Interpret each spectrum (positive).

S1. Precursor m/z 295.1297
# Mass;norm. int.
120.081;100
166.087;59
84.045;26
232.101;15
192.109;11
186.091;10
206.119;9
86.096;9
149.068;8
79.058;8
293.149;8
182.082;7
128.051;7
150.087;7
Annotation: Formula C14H18N2O5, ion [M+H]+. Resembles Glutamylphenylalanine (NC(CCC(=O)NC(Cc1ccccc1)C(=O)O)C(=O)O) but not peak for peak; possibly an isomer. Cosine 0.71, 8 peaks. It comes off at 2.2 min.

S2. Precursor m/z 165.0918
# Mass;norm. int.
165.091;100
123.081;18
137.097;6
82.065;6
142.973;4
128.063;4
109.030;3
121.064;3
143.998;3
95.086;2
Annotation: Fragments: 137.097 C9H13O+, 123.081 C8H11O+, 109.030 C6H5O2+. Likely formula C10H12O2 ([M+H]+, ion C10H13O2+). It comes off at 4.3 min.
Candidates for C10H12O2 [M+H]+, with the chance of each: 3,3-dimethyl-4,5-dihydro-1-benzofuran-2-one, CC1(C)C(=O)OC2=C1CCC=C2 (0.34); 2-ethyl-4-oxoocta-2,5,7-trienal, C=CC=CC(=O)C=C(C=O)CC (0.10); tricyclo[5.2.1.02,6]decane-8,9-dione, O=C1C(=O)C2CC1C1CCCC21 (0.06); not listed (0.50)

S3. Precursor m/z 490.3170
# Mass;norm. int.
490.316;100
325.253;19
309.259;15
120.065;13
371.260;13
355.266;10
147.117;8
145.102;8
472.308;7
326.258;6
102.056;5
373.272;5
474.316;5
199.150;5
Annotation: Peaks explained: 325.253 C23H33O+, 309.259 C23H33+, 120.065 C4H10NO3+. Ion formula C28H44NO6+; adduct and structure open. It comes off at 4.5 min.

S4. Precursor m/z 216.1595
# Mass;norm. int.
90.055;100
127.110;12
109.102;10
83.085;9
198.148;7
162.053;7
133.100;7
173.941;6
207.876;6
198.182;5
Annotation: Likely formula C11H21NO3 ([M+H]+, ion C11H22NO3+). Likely class: Carboxylic acids and derivatives. It comes off at 4.1 min.
Candidates for C11H21NO3 [M+H]+, with the chance of each: Ala-C8:0, CCCCCCCC(=O)NC(C)C(=O)O (0.11); not listed (0.89)

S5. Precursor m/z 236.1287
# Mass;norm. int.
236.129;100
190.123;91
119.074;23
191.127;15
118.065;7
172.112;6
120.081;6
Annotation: Likely formula C13H17NO3 ([M+H]+, ion C13H18NO3+). Likely class: Carboxylic acids and derivatives. It comes off at 1.9 min.
Candidates for C13H17NO3 [M+H]+, with the chance of each: CC(=O)C(C)NC(Cc1ccccc1)C(=O)O (in silico) (0.19); not listed (0.81)

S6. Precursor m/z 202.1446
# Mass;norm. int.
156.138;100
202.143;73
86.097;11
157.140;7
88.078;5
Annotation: Likely formula C10H19NO3 ([M+H]+, ion C10H20NO3+). Likely class: Carboxylic acids and derivatives. It comes off at 0.7 min.
Candidates for C10H19NO3 [M+H]+, with the chance of each: CC(=O)C(C)NC(CC(C)C)C(=O)O (in silico) (0.08); CCC(C)C(NC(C)C(C)=O)C(=O)O (in silico) (0.07); not listed (0.85)

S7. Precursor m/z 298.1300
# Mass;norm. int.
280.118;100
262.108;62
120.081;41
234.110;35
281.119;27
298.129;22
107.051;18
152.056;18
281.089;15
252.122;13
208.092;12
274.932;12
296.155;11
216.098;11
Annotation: Ion formula C14H20NO6+; adduct and structure open. It comes off at 1.0 min.

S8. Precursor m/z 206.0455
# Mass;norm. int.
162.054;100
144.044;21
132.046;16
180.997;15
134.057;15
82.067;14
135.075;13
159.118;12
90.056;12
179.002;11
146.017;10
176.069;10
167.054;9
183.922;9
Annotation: Main product ions: 162.054 C9H8NO2+, 144.044 C9H6NO+, 132.046 C8H6NO+. Ion formula C10H8NO4+; adduct and structure open. It comes off at 0.6 min.

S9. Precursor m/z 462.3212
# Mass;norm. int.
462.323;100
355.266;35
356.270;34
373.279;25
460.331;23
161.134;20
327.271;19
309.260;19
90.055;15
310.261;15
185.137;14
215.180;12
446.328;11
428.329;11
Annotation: Ion formula C27H44NO5+; adduct and structure open. It comes off at 4.5 min.

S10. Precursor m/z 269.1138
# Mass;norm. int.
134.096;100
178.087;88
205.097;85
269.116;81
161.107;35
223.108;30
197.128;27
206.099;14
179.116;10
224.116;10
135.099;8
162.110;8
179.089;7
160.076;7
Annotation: Likely formula C12H16N2O5 ([M+H]+, ion C12H17N2O5+). Likely class: Carboxylic acids and derivatives. It comes off at 2.4 min.
Candidates for C12H16N2O5 [M+H]+, with the chance of each: NC(CCCCn1c(C=O)ccc1C(=O)O)C(=O)O (in silico) (0.18); not listed (0.82)

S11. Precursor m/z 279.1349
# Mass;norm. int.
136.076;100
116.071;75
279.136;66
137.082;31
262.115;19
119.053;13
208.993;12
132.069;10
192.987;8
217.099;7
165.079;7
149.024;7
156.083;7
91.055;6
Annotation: [M+H]+ of C14H18N2O4. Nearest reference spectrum tyrosyl-proline, NC(Cc1ccc(O)cc1)C(=O)N1CCCC1C(=O)O; the fit is partial, so an isomer is as likely. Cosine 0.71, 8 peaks. It comes off at 1.8 min.

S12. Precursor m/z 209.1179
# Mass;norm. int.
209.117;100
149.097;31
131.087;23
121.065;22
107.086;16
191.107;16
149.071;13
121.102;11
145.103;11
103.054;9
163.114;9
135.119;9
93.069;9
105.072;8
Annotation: Fragment formulas: 149.097 C10H13O+, 131.087 C10H11+, 121.065 C8H9O+, 107.086 C8H11+. The ion is best explained as C12H17O3+. It comes off at 2.7 min.

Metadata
Sample origin: Homo sapiens
Mass spectrometer: maXis
Study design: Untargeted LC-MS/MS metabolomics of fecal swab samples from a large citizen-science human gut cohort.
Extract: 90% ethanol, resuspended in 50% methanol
Clinical group: healthy
Material: feces
Title: AmericanGut3K dataset
Accession: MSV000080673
